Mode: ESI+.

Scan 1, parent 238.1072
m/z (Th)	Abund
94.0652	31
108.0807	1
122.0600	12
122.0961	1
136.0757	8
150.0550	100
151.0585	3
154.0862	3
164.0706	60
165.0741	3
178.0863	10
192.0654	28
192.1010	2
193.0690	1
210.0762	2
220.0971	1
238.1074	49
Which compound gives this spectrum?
The ion is C12H16NO4+. RT = 228 s.
Fragment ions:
238.1074 = C12H16NO4+ precursor
192.0654 = C10H10NO3+ (loss of C2H6O)
178.0863 = C10H12NO2+ (loss of C2H4O2)
164.0706 = C9H10NO2+ (loss of C3H6O2)
150.0550 = C8H8NO2+ (loss of C4H8O2)
136.0757 = C8H10NO+
122.0600 = C7H8NO+
94.0652 = C6H8N+

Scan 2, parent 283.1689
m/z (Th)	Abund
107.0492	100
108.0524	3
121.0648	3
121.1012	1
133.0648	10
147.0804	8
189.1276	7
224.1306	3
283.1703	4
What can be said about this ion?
The ion is C19H23O2+. RT = 229 s.
Fragment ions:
283.1703 = C19H23O2+ precursor
189.1276 = C13H17O+ (loss of C6H6O)
147.0804 = C10H11O+
133.0648 = C9H9O+
107.0492 = C7H7O+

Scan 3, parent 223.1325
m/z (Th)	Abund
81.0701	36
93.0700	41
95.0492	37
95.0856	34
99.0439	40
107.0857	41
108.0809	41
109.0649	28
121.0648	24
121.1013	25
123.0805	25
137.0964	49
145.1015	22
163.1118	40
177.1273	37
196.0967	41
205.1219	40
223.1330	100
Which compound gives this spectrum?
The ion is C13H19O3+. RT = 232 s.
Fragment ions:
223.1330 = C13H19O3+ precursor
205.1219 = C13H17O2+ (loss of H2O)
177.1273 = C12H17O+ (loss of CH2O2)
163.1118 = C11H15O+ (loss of C2H4O2)
145.1015 = C11H13+ (loss of C2H6O3)
137.0964 = C9H13O+ (loss of C4H6O2)
123.0805 = C8H11O+
121.1013 = C9H13+
121.0648 = C8H9O+
109.0649 = C7H9O+
107.0857 = C8H11+
99.0439 = C5H7O2+
95.0856 = C7H11+
95.0492 = C6H7O+
93.0700 = C7H9+
81.0701 = C6H9+

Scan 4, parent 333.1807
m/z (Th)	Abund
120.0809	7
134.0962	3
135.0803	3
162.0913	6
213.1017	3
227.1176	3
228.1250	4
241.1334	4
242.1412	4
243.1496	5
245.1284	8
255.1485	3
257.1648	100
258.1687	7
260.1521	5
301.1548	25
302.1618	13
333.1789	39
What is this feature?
Ion C18H25N2O4+, likely [M+H]+ of C18H24N2O4; structure open. RT = 232 s.
Fragment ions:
333.1789 = C18H25N2O4+ precursor
302.1618 = C17H22N2O3+•
301.1548 = C17H21N2O3+ (loss of CH4O)
257.1648 = C16H21N2O+ (loss of C2H4O3)
245.1284 = C14H17N2O2+ (loss of C4H8O2)
243.1496 = C15H19N2O+ (loss of C3H6O3)
162.0913 = C10H12NO+
120.0809 = C8H10N+

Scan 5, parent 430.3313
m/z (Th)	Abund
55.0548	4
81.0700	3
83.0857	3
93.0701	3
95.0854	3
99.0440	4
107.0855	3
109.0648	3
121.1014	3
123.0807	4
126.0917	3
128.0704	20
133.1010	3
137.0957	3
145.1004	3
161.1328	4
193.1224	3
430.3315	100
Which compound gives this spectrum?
Ion formula probably C27H44NO3+. RT = 233 s.
Fragment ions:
430.3315 = C27H44NO3+ precursor
193.1224 = C12H17O2+
161.1328 = C12H17+
145.1004 = C11H13+
137.0957 = C9H13O+
133.1010 = C10H13+
128.0704 = C6H10NO2+
126.0917 = C7H12NO+
123.0807 = C8H11O+
121.1014 = C9H13+
109.0648 = C7H9O+
107.0855 = C8H11+
99.0440 = C5H7O2+
95.0854 = C7H11+
93.0701 = C7H9+
83.0857 = C6H11+
81.0700 = C6H9+
55.0548 = C4H7+

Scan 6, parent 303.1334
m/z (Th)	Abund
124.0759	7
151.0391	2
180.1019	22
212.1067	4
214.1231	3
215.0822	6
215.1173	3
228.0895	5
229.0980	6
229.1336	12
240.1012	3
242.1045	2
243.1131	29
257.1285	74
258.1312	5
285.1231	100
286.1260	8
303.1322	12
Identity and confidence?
Ion C16H19N2O4+, likely [M+H]+ of C16H18N2O4; structure open. RT = 233 s.
Fragment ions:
303.1322 = C16H19N2O4+ precursor
285.1231 = C16H17N2O3+ (loss of H2O)
257.1285 = C15H17N2O2+ (loss of CH2O2)
243.1131 = C14H15N2O2+ (loss of C2H4O2)
229.1336 = C14H17N2O+ (loss of C2H2O3)
229.0980 = C13H13N2O2+ (loss of C3H6O2)
215.0822 = C12H11N2O2+ (loss of C4H8O2)
212.1067 = C14H14NO+ (loss of C2H5NO3)
180.1019 = C10H14NO2+
124.0759 = C7H10NO+
Ranked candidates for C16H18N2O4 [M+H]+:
0.32 C=CC1=C(C)C(=CC2=C(C)C(CCC(=O)O)C(=O)N2)NC1=O
0.32 C=CC1=C(C)C(=O)NC1=CC1=C(C)C(CCC(=O)O)C(=O)N1
0.36 not listed

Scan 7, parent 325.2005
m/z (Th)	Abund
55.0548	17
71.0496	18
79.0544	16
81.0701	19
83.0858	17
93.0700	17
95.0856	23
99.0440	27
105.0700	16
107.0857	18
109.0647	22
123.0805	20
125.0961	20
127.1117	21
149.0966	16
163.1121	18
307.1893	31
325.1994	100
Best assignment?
The ion is C18H29O5+. RT = 233 s.
Fragment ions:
325.1994 = C18H29O5+ precursor
307.1893 = C18H27O4+ (loss of H2O)
163.1121 = C11H15O+
149.0966 = C10H13O+
127.1117 = C8H15O+
125.0961 = C8H13O+
123.0805 = C8H11O+
109.0647 = C7H9O+
107.0857 = C8H11+
105.0700 = C8H9+
99.0440 = C5H7O2+
95.0856 = C7H11+
93.0700 = C7H9+
83.0858 = C6H11+
81.0701 = C6H9+
79.0544 = C6H7+
71.0496 = C4H7O+
55.0548 = C4H7+

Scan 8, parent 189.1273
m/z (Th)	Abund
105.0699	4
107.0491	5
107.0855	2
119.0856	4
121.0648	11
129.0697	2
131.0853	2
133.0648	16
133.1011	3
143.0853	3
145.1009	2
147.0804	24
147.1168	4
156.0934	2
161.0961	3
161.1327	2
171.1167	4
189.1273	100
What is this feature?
The ion is C13H17O+. RT = 234 s.
Fragment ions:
189.1273 = C13H17O+ precursor
171.1167 = C13H15+ (loss of H2O)
161.1327 = C12H17+ (loss of CO)
161.0961 = C11H13O+ (loss of C2H4)
147.1168 = C11H15+ (loss of C2H2O)
147.0804 = C10H11O+ (loss of C3H6)
145.1009 = C11H13+ (loss of C2H4O)
143.0853 = C11H11+ (loss of C2H6O)
133.1011 = C10H13+ (loss of C3H4O)
133.0648 = C9H9O+ (loss of C4H8)
131.0853 = C10H11+ (loss of C3H6O)
129.0697 = C10H9+ (loss of C3H8O)
121.0648 = C8H9O+ (loss of C5H8)
119.0856 = C9H11+ (loss of C4H6O)
107.0855 = C8H11+ (loss of C5H6O)
107.0491 = C7H7O+ (loss of C6H10)
105.0699 = C8H9+ (loss of C5H8O)

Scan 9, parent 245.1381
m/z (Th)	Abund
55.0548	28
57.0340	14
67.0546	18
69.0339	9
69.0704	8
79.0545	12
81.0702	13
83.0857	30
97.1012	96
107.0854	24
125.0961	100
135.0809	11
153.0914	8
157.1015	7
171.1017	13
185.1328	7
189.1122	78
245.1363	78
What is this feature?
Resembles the [M+H]+ spectrum of Diethyl 2-methyl-3-oxosuccinate (CCOC(=O)C(=O)C(C)C(=O)OCC, m/z 203.0914); the precursor differs by +C3H6. So [M+H]+ of C12H20O5. The scaffold is a hypothesis. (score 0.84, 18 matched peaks). RT = 234 s.
Fragment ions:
245.1363 = C12H21O5+ precursor
189.1122 = C9H17O4+ (loss of C3H4O)
171.1017 = C9H15O3+ (loss of C3H6O2)
153.0914 = C9H13O2+ (loss of C3H8O3)
135.0809 = C9H11O+
125.0961 = C8H13O+
107.0854 = C8H11+
97.1012 = C7H13+
83.0857 = C6H11+
81.0702 = C6H9+
79.0545 = C6H7+
69.0704 = C5H9+
69.0339 = C4H5O+
67.0546 = C5H7+
57.0340 = C3H5O+
55.0548 = C4H7+

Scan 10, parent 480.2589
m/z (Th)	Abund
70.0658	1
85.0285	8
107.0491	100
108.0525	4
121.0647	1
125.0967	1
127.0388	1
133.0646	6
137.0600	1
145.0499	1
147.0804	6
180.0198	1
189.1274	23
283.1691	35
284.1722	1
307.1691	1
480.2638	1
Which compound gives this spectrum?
[M+NH4]+ of 2-[1,7-bis(4-hydroxyphenyl)heptan-3-yloxy]-6-(hydroxymethyl)oxane-3,4,5-triol (C25H34O8); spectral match. Oc1ccc(CCC(CCCCc2ccc(O)cc2)OC2OC(CO)C(O)C(O)C2O)cc1 Regioisomers cannot be ruled out by MS2. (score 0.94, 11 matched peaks). RT = 235 s.
Fragment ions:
480.2638 = C25H38NO8+ precursor
283.1691 = C19H23O2+
189.1274 = C13H17O+
147.0804 = C10H11O+
145.0499 = C6H9O4+
133.0646 = C9H9O+
127.0388 = C6H7O3+
121.0647 = C8H9O+
107.0491 = C7H7O+
85.0285 = C4H5O2+

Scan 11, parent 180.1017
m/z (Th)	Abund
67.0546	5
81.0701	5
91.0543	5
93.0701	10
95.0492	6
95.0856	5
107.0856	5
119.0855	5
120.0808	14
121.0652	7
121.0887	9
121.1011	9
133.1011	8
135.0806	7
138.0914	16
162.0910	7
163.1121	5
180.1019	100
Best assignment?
The ion is C10H14NO2+. RT = 237 s.
Fragment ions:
180.1019 = C10H14NO2+ precursor
162.0910 = C10H12NO+ (loss of H2O)
138.0914 = C8H12NO+ (loss of C2H2O)
135.0806 = C9H11O+ (loss of CH3NO)
121.1011 = C9H13+ (loss of CHNO2)
121.0887 = C8H11N+•
121.0652 = C8H9O+ (loss of C2H5NO)
120.0808 = C8H10N+ (loss of C2H4O2)
119.0855 = C9H11+ (loss of CH3NO2)
107.0856 = C8H11+ (loss of C2H3NO2)
95.0856 = C7H11+ (loss of C3H3NO2)
95.0492 = C6H7O+ (loss of C4H7NO)
93.0701 = C7H9+ (loss of C3H5NO2)
91.0543 = C7H7+ (loss of C3H7NO2)
81.0701 = C6H9+ (loss of C4H5NO2)
67.0546 = C5H7+

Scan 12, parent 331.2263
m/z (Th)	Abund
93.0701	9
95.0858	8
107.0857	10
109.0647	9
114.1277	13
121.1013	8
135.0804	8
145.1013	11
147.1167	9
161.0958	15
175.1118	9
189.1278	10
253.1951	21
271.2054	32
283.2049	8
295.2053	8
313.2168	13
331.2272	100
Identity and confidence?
The ion is C21H31O3+. RT = 238 s.
Fragment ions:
331.2272 = C21H31O3+ precursor
313.2168 = C21H29O2+ (loss of H2O)
295.2053 = C21H27O+ (loss of 2 H2O)
283.2049 = C20H27O+ (loss of CH4O2)
271.2054 = C19H27O+ (loss of C2H4O2)
253.1951 = C19H25+ (loss of C2H6O3)
189.1278 = C13H17O+
175.1118 = C12H15O+
161.0958 = C11H13O+
147.1167 = C11H15+
145.1013 = C11H13+
135.0804 = C9H11O+
121.1013 = C9H13+
109.0647 = C7H9O+
107.0857 = C8H11+
95.0858 = C7H11+
93.0701 = C7H9+
Ranked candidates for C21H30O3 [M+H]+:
0.10 CC(=O)OC1CCC2(C)C(CCC3C4=CCC(=O)C4(C)CCC32)C1
0.07 CC(=O)OC1CCC2(C)C(CCC3C4=CC(=O)CC4(C)CCC32)C1
0.05 CC(=O)OC1CCC2(C)C(CCC3C4CCC(=O)C(C)=C4CC32)C1
0.04 CC(=O)OC1CCC2(C)C3=CC(=O)C4(C)CCCC4C3CCC2C1
0.74 not listed

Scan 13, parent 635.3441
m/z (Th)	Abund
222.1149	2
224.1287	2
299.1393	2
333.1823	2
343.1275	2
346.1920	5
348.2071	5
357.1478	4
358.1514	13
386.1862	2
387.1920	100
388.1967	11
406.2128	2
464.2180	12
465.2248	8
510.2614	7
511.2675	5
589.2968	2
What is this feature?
Not annotated. RT = 240 s

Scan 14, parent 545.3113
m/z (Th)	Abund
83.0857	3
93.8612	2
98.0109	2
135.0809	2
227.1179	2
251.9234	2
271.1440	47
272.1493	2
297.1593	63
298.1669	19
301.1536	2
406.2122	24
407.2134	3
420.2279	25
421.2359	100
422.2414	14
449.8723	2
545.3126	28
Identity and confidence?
Not annotated. RT = 240 s

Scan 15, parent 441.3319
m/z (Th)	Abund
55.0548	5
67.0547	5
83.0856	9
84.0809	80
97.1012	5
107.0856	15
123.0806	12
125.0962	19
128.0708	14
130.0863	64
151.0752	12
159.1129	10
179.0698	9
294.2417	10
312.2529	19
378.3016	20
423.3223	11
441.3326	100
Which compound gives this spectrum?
Ion C24H45N2O5+, likely [M+H]+ of C24H44N2O5; structure open. RT = 241 s.
Fragment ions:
441.3326 = C24H45N2O5+ precursor
423.3223 = C24H43N2O4+ (loss of H2O)
378.3016 = C23H40NO3+ (loss of CH5NO2)
312.2529 = C18H34NO3+
294.2417 = C18H32NO2+
179.0698 = C10H11O3+
159.1129 = C7H15N2O2+
151.0752 = C9H11O2+
130.0863 = C6H12NO2+
128.0708 = C6H10NO2+
125.0962 = C8H13O+
123.0806 = C8H11O+
107.0856 = C8H11+
97.1012 = C7H13+
84.0809 = C5H10N+
83.0856 = C6H11+
67.0547 = C5H7+
55.0548 = C4H7+

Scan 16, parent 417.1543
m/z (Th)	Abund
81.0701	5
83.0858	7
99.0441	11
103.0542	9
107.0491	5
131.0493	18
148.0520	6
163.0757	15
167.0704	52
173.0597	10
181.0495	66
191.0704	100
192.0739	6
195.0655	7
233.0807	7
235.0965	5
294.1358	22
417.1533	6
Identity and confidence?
The ion is C22H25O8+. RT = 241 s.
Fragment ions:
417.1533 = C22H25O8+ precursor
235.0965 = C13H15O4+
233.0807 = C13H13O4+
195.0655 = C10H11O4+
191.0704 = C11H11O3+
181.0495 = C9H9O4+
173.0597 = C11H9O2+
167.0704 = C9H11O3+
163.0757 = C10H11O2+
131.0493 = C9H7O+
107.0491 = C7H7O+
103.0542 = C8H7+
99.0441 = C5H7O2+
83.0858 = C6H11+
81.0701 = C6H9+

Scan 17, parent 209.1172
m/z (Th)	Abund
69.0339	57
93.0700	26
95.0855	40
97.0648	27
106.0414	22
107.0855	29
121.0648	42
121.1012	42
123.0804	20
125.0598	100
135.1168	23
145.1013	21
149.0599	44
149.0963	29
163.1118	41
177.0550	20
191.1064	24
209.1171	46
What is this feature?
The ion is C12H17O3+. RT = 242 s.
Fragment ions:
209.1171 = C12H17O3+ precursor
191.1064 = C12H15O2+ (loss of H2O)
163.1118 = C11H15O+ (loss of CH2O2)
149.0963 = C10H13O+ (loss of C2H4O2)
149.0599 = C9H9O2+ (loss of C3H8O)
145.1013 = C11H13+ (loss of CH2O2 + H2O)
135.1168 = C10H15+ (loss of C2H2O3)
125.0598 = C7H9O2+ (loss of C5H8O)
123.0804 = C8H11O+ (loss of C4H6O2)
121.1012 = C9H13+ (loss of C3H4O3)
121.0648 = C8H9O+ (loss of C4H8O2)
107.0855 = C8H11+
106.0414 = C7H6O+•
97.0648 = C6H9O+
95.0855 = C7H11+
93.0700 = C7H9+
69.0339 = C4H5O+

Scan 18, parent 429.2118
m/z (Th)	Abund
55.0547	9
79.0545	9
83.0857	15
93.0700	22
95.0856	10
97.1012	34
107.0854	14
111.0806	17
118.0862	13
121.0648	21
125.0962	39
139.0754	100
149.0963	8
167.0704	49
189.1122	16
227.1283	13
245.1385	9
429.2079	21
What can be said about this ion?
The ion is C21H33O9+. RT = 242 s.
Fragment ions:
429.2079 = C21H33O9+ precursor
245.1385 = C12H21O5+
227.1283 = C12H19O4+
189.1122 = C9H17O4+
167.0704 = C9H11O3+
149.0963 = C10H13O+
139.0754 = C8H11O2+
125.0962 = C8H13O+
121.0648 = C8H9O+
111.0806 = C7H11O+
107.0854 = C8H11+
97.1012 = C7H13+
95.0856 = C7H11+
93.0700 = C7H9+
83.0857 = C6H11+
79.0545 = C6H7+
55.0547 = C4H7+

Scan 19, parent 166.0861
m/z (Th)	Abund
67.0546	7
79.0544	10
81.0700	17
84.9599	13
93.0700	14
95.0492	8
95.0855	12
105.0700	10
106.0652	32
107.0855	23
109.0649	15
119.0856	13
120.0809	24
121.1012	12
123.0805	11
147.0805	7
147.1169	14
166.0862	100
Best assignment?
Ion C9H12NO2+, likely [M+H]+ of C9H11NO2; structure open. RT = 243 s.
Fragment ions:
166.0862 = C9H12NO2+ precursor
123.0805 = C8H11O+ (loss of HNCO)
120.0809 = C8H10N+ (loss of CH2O2)
109.0649 = C7H9O+ (loss of C2H3NO)
107.0855 = C8H11+ (loss of CHNO2)
106.0652 = C7H8N+ (loss of C2H4O2)
105.0700 = C8H9+ (loss of CH3NO2)
95.0855 = C7H11+ (loss of C2HNO2)
95.0492 = C6H7O+ (loss of C3H5NO)
93.0700 = C7H9+ (loss of C2H3NO2)
81.0700 = C6H9+ (loss of C3H3NO2)
79.0544 = C6H7+ (loss of C3H5NO2)
67.0546 = C5H7+ (loss of C4H5NO2)
Ranked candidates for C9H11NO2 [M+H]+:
0.10 3-(4-Aminophenyl)propionic acid, Nc1ccc(CCC(=O)O)cc1
0.90 not listed

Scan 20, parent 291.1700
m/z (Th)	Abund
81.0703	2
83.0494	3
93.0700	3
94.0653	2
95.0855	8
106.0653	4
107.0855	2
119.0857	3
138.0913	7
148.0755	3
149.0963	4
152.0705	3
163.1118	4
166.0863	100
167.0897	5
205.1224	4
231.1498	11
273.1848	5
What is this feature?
Ion C16H23N2O3+, likely [M+H]+ of C16H22N2O3; structure open. RT = 243 s.
Fragment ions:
231.1498 = C14H19N2O+ (loss of C2H4O2)
166.0863 = C9H12NO2+
149.0963 = C10H13O+
138.0913 = C8H12NO+
95.0855 = C7H11+
Ranked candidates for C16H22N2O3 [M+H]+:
0.23 CCC1=C(C)C(Cc2[nH]cc(CCC(=O)O)c2C)NC1=O
0.21 CCC1=C(C)C(=O)NC1Cc1[nH]cc(CCC(=O)O)c1C
0.56 not listed

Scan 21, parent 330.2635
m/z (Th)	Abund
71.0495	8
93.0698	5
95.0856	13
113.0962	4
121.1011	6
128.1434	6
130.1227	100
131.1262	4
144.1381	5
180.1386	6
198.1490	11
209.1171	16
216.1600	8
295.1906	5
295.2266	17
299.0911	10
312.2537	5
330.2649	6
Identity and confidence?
The ion is C18H36NO4+. RT = 244 s.
Fragment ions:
330.2649 = C18H36NO4+ precursor
312.2537 = C18H34NO3+ (loss of H2O)
295.2266 = C18H31O3+ (loss of H2O + NH3)
216.1600 = C11H22NO3+
198.1490 = C11H20NO2+
180.1386 = C11H18NO+
144.1381 = C8H18NO+
130.1227 = C7H16NO+
128.1434 = C8H18N+
121.1011 = C9H13+
113.0962 = C7H13O+
95.0856 = C7H11+
93.0698 = C7H9+
71.0495 = C4H7O+

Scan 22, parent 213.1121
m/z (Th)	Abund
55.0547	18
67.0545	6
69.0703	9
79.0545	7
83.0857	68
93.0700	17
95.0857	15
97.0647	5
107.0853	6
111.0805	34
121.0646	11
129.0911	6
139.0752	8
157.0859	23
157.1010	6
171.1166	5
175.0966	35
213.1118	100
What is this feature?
The ion is C11H17O4+. RT = 244 s.
Fragment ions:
213.1118 = C11H17O4+ precursor
175.0966 = C8H15O4+ (loss of C3H2)
157.0859 = C8H13O3+ (loss of C3H4O)
139.0752 = C8H11O2+ (loss of C3H6O2)
129.0911 = C7H13O2+ (loss of C4H4O2)
121.0646 = C8H9O+ (loss of C3H8O3)
111.0805 = C7H11O+
107.0853 = C8H11+
97.0647 = C6H9O+
95.0857 = C7H11+
93.0700 = C7H9+
83.0857 = C6H11+
79.0545 = C6H7+
69.0703 = C5H9+
67.0545 = C5H7+
55.0547 = C4H7+

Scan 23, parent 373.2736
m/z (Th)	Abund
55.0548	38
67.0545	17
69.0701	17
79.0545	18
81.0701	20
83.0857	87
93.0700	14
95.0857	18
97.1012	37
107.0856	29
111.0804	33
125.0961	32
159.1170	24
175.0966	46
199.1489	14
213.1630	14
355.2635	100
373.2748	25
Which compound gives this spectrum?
The ion is C24H37O3+. RT = 245 s.
Fragment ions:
373.2748 = C24H37O3+ precursor
355.2635 = C24H35O2+ (loss of H2O)
213.1630 = C16H21+
199.1489 = C15H19+
159.1170 = C12H15+
125.0961 = C8H13O+
111.0804 = C7H11O+
107.0856 = C8H11+
97.1012 = C7H13+
95.0857 = C7H11+
93.0700 = C7H9+
83.0857 = C6H11+
81.0701 = C6H9+
79.0545 = C6H7+
69.0701 = C5H9+
67.0545 = C5H7+
55.0548 = C4H7+

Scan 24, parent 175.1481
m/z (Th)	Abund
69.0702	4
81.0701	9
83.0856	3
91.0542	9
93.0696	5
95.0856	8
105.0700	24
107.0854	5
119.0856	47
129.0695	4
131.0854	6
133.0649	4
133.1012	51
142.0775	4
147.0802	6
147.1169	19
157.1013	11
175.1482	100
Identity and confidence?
The ion is C13H19+. RT = 246 s.
Fragment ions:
175.1482 = C13H19+ precursor
147.1169 = C11H15+ (loss of C2H4)
133.1012 = C10H13+ (loss of C3H6)
131.0854 = C10H11+ (loss of C3H8)
119.0856 = C9H11+ (loss of C4H8)
107.0854 = C8H11+ (loss of C5H8)
105.0700 = C8H9+ (loss of C5H10)
95.0856 = C7H11+ (loss of C6H8)
93.0696 = C7H9+ (loss of C6H10)
91.0542 = C7H7+ (loss of C6H12)
83.0856 = C6H11+ (loss of C7H8)
81.0701 = C6H9+ (loss of C7H10)
69.0702 = C5H9+
Ranked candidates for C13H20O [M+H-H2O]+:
0.12 2,5,5-trimethyl-1,3,6,7-tetrahydronaphthalen-2-ol, CC1(O)CC=C2C(=CCCC2(C)C)C1
0.03 CC1=CC2=CC(O)CC(C)(C)C2CC1 (in silico)
0.85 not listed

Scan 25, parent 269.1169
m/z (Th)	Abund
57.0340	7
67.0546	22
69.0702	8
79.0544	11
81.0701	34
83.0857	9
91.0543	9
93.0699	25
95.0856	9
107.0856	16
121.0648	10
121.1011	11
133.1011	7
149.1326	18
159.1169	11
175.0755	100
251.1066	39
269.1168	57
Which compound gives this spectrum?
The ion is C17H17O3+. RT = 246 s.
Fragment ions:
269.1168 = C17H17O3+ precursor
251.1066 = C17H15O2+ (loss of H2O)
175.0755 = C11H11O2+ (loss of C6H6O)
133.1011 = C10H13+
121.1011 = C9H13+
121.0648 = C8H9O+
107.0856 = C8H11+
95.0856 = C7H11+
93.0699 = C7H9+
91.0543 = C7H7+
83.0857 = C6H11+
81.0701 = C6H9+
79.0544 = C6H7+
69.0702 = C5H9+
67.0546 = C5H7+
57.0340 = C3H5O+

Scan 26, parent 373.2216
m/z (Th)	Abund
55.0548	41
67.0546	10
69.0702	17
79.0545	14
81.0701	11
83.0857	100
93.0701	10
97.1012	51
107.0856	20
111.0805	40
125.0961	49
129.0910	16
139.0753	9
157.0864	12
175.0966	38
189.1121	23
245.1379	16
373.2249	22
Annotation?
Ion formula probably C19H33O7+. RT = 247 s.
Fragment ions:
373.2249 = C19H33O7+ precursor
245.1379 = C12H21O5+
189.1121 = C9H17O4+
175.0966 = C8H15O4+
157.0864 = C8H13O3+
139.0753 = C8H11O2+
129.0910 = C7H13O2+
125.0961 = C8H13O+
111.0805 = C7H11O+
107.0856 = C8H11+
97.1012 = C7H13+
93.0701 = C7H9+
83.0857 = C6H11+
81.0701 = C6H9+
79.0545 = C6H7+
69.0702 = C5H9+
67.0546 = C5H7+
55.0548 = C4H7+

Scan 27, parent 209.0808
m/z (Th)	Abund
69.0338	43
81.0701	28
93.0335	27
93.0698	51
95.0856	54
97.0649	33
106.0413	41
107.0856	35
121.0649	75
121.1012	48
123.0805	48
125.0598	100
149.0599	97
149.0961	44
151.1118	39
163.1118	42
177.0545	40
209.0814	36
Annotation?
The ion is C11H13O4+. RT = 247 s.
Fragment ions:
209.0814 = C11H13O4+ precursor
177.0545 = C10H9O3+ (loss of CH4O)
149.0599 = C9H9O2+ (loss of C2H4O2)
125.0598 = C7H9O2+ (loss of C4H4O2)
123.0805 = C8H11O+ (loss of C3H2O3)
121.1012 = C9H13+ (loss of C2O4)
121.0649 = C8H9O+ (loss of C3H4O3)
107.0856 = C8H11+
106.0413 = C7H6O+•
97.0649 = C6H9O+
95.0856 = C7H11+
93.0698 = C7H9+
93.0335 = C6H5O+
81.0701 = C6H9+
69.0338 = C4H5O+

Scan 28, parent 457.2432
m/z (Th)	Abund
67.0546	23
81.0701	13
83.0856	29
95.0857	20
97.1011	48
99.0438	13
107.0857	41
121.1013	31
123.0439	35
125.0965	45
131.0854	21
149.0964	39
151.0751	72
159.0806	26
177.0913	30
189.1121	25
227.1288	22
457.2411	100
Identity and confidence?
Ion formula probably C23H37O9+. RT = 249 s.
Fragment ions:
457.2411 = C23H37O9+ precursor
227.1288 = C12H19O4+
189.1121 = C9H17O4+
177.0913 = C11H13O2+
159.0806 = C11H11O+
151.0751 = C9H11O2+
149.0964 = C10H13O+
131.0854 = C10H11+
125.0965 = C8H13O+
123.0439 = C7H7O2+
121.1013 = C9H13+
107.0857 = C8H11+
99.0438 = C5H7O2+
97.1011 = C7H13+
95.0857 = C7H11+
83.0856 = C6H11+
81.0701 = C6H9+
67.0546 = C5H7+

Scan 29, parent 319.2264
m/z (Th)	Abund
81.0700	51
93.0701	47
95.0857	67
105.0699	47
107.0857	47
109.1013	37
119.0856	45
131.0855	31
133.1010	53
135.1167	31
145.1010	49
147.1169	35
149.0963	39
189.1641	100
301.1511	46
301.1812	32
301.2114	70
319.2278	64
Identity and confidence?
The ion is C20H31O3+. RT = 249 s.
Fragment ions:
319.2278 = C20H31O3+ precursor
189.1641 = C14H21+
149.0963 = C10H13O+
147.1169 = C11H15+
145.1010 = C11H13+
135.1167 = C10H15+
133.1010 = C10H13+
131.0855 = C10H11+
119.0856 = C9H11+
109.1013 = C8H13+
107.0857 = C8H11+
105.0699 = C8H9+
95.0857 = C7H11+
93.0701 = C7H9+
81.0700 = C6H9+

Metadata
Organism or sample type: Homo sapiens
MS platform: Q Exactive
Study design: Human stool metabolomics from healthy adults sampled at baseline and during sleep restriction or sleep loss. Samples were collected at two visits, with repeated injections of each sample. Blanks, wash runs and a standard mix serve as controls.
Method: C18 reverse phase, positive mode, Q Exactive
Time: visit 1
Material: stool
Extract: ethanol-water (9:1)
Treatment: sleep restriction/sleep loss
Data set: ONR Primary - Stool
Keywords: metabolomics, GNPS, Humans, Sleep
